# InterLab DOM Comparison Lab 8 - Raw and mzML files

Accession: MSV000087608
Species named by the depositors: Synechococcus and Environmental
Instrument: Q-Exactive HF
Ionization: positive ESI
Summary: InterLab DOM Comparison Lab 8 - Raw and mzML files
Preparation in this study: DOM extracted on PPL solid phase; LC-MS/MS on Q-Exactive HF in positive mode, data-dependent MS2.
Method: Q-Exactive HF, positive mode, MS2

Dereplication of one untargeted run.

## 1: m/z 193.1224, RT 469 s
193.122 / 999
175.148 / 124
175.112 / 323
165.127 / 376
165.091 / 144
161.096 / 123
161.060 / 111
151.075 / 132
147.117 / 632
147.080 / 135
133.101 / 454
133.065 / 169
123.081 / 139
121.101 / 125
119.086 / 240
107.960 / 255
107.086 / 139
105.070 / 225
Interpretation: Composition C12H17O2+; not identified further.
Fragment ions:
  105.070 = C8H9+ (loss of C4H8O2)
  107.086 = C8H11+ (loss of C4H6O2)
  119.086 = C9H11+ (loss of C3H6O2)
  121.101 = C9H13+ (loss of C3H4O2)
  123.081 = C8H11O+ (loss of C4H6O)
  133.065 = C9H9O+ (loss of C3H8O)
  133.101 = C10H13+ (loss of C2H4O2)
  147.080 = C10H11O+ (loss of C2H6O)
  147.117 = C11H15+ (loss of CH2O2)
  151.075 = C9H11O2+ (loss of C3H6)
  161.096 = C11H13O+ (loss of CH4O)
  165.091 = C10H13O2+ (loss of C2H4)
  165.127 = C11H17O+ (loss of CO)
  175.112 = C12H15O+ (loss of H2O)
  193.122 = precursor

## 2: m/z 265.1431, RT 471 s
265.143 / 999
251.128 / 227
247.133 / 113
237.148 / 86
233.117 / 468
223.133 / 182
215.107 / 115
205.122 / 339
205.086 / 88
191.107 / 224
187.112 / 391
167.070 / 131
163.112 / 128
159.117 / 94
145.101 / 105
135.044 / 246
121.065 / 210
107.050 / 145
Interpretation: Composition C15H21O4+; not identified further.
Fragment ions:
  107.050 = C7H7O+
  121.065 = C8H9O+
  135.044 = C8H7O2+
  145.101 = C11H13+
  159.117 = C12H15+
  163.112 = C11H15O+
  167.070 = C9H11O3+ (loss of C6H10O)
  187.112 = C13H15O+ (loss of C2H6O3)
  191.107 = C12H15O2+ (loss of C3H6O2)
  205.086 = C12H13O3+ (loss of C3H8O)
  205.122 = C13H17O2+ (loss of C2H4O2)
  215.107 = C14H15O2+ (loss of CH6O2)
  223.133 = C13H19O3+ (loss of C2H2O)
  233.117 = C14H17O3+ (loss of CH4O)
  237.148 = C14H21O3+ (loss of CO)
  247.133 = C15H19O3+ (loss of H2O)
  251.128 = C14H19O4+ (loss of CH2)
  265.143 = precursor

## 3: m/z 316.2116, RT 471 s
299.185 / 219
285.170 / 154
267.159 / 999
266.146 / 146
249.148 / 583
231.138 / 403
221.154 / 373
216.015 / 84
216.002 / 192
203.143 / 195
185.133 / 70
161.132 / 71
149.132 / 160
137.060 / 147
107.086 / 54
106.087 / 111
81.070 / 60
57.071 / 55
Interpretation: Composition C16H30NO5+; not identified further.
Fragment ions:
  57.071 = C4H9+
  81.070 = C6H9+
  107.086 = C8H11+
  137.060 = C8H9O2+
  149.132 = C11H17+
  161.132 = C12H17+
  185.133 = C14H17+
  203.143 = C14H19O+
  221.154 = C14H21O2+ (loss of C2H9NO3)
  231.138 = C15H19O2+ (loss of CH11NO3)
  249.148 = C15H21O3+ (loss of CH9NO2)
  267.159 = C15H23O4+ (loss of CH7NO)
  285.170 = C15H25O5+ (loss of CH5N)
  299.185 = C16H27O5+ (loss of NH3)

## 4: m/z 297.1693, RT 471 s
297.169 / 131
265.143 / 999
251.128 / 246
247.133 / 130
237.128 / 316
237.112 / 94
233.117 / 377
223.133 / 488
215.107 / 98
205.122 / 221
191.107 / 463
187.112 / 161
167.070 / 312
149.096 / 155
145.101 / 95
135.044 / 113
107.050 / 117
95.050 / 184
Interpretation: C16H25O5+; most likely C16H24O5 as [M+H]+. No structure assigned.
Fragment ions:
  95.050 = C6H7O+
  107.050 = C7H7O+
  135.044 = C8H7O2+
  145.101 = C11H13+
  149.096 = C10H13O+
  167.070 = C9H11O3+
  187.112 = C13H15O+
  191.107 = C12H15O2+
  205.122 = C13H17O2+ (loss of C3H8O3)
  215.107 = C14H15O2+ (loss of C2H10O3)
  223.133 = C13H19O3+ (loss of C3H6O2)
  233.117 = C14H17O3+ (loss of C2H8O2)
  237.112 = C13H17O4+ (loss of C3H8O)
  247.133 = C15H19O3+ (loss of CH6O2)
  251.128 = C14H19O4+ (loss of C2H6O)
  265.143 = C15H21O4+ (loss of CH4O)
  297.169 = precursor

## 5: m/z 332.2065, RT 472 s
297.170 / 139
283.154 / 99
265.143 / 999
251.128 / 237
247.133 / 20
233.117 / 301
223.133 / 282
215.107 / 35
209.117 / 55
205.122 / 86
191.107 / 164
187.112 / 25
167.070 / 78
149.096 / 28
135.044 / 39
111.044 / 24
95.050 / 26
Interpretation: Composition C16H30NO6+; not identified further.
Fragment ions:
  167.070 = C9H11O3+
  205.122 = C13H17O2+
  223.133 = C13H19O3+
  233.117 = C14H17O3+ (loss of C2H13NO3)
  251.128 = C14H19O4+ (loss of C2H11NO2)
  265.143 = C15H21O4+ (loss of CH9NO2)
  283.154 = C15H23O5+ (loss of CH7NO)
  297.170 = C16H25O5+ (loss of H2O + NH3)

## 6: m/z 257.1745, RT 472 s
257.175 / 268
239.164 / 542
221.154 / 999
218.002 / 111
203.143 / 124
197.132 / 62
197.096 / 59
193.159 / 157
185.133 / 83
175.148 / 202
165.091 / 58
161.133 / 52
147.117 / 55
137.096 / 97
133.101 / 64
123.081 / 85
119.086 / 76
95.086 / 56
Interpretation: Composition C14H25O4+; not identified further. Another ion of the same compound would help confirm this.
Fragment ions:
  95.086 = C7H11+
  119.086 = C9H11+
  123.081 = C8H11O+
  133.101 = C10H13+
  137.096 = C9H13O+
  147.117 = C11H15+
  161.133 = C12H17+ (loss of C2H8O4)
  175.148 = C13H19+ (loss of CH6O4)
  185.133 = C14H17+ (loss of H8O4)
  193.159 = C13H21O+ (loss of CH2O2 + H2O)
  203.143 = C14H19O+ (loss of 3 H2O)
  221.154 = C14H21O2+ (loss of 2 H2O)
  239.164 = C14H23O3+ (loss of H2O)
  257.175 = precursor

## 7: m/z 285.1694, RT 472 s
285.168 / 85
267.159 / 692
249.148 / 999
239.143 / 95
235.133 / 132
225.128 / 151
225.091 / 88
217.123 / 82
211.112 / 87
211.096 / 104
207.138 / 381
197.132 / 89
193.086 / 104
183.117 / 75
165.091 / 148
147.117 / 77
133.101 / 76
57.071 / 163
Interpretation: Composition C15H25O5+; not identified further.
Fragment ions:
  57.071 = C4H9+
  133.101 = C10H13+
  147.117 = C11H15+
  165.091 = C10H13O2+
  183.117 = C14H15+
  207.138 = C13H19O2+ (loss of C2H6O3)
  211.096 = C11H15O4+ (loss of C4H10O)
  217.123 = C14H17O2+ (loss of CH8O3)
  235.133 = C14H19O3+ (loss of CH6O2)
  249.148 = C15H21O3+ (loss of 2 H2O)
  267.159 = C15H23O4+ (loss of H2O)
  285.168 = precursor

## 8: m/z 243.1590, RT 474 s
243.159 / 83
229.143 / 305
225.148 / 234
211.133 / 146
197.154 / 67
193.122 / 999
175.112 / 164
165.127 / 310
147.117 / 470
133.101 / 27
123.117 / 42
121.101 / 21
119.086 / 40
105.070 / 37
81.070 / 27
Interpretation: Composition C13H23O4+; not identified further.
Fragment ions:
  123.117 = C9H15+
  147.117 = C11H15+ (loss of C2H8O4)
  165.127 = C11H17O+ (loss of C2H6O3)
  175.112 = C12H15O+ (loss of CH8O3)
  193.122 = C12H17O2+ (loss of CH6O2)
  197.154 = C12H21O2+ (loss of CH2O2)
  211.133 = C12H19O3+ (loss of CH4O)
  225.148 = C13H21O3+ (loss of H2O)
  229.143 = C12H21O4+ (loss of CH2)
  243.159 = precursor
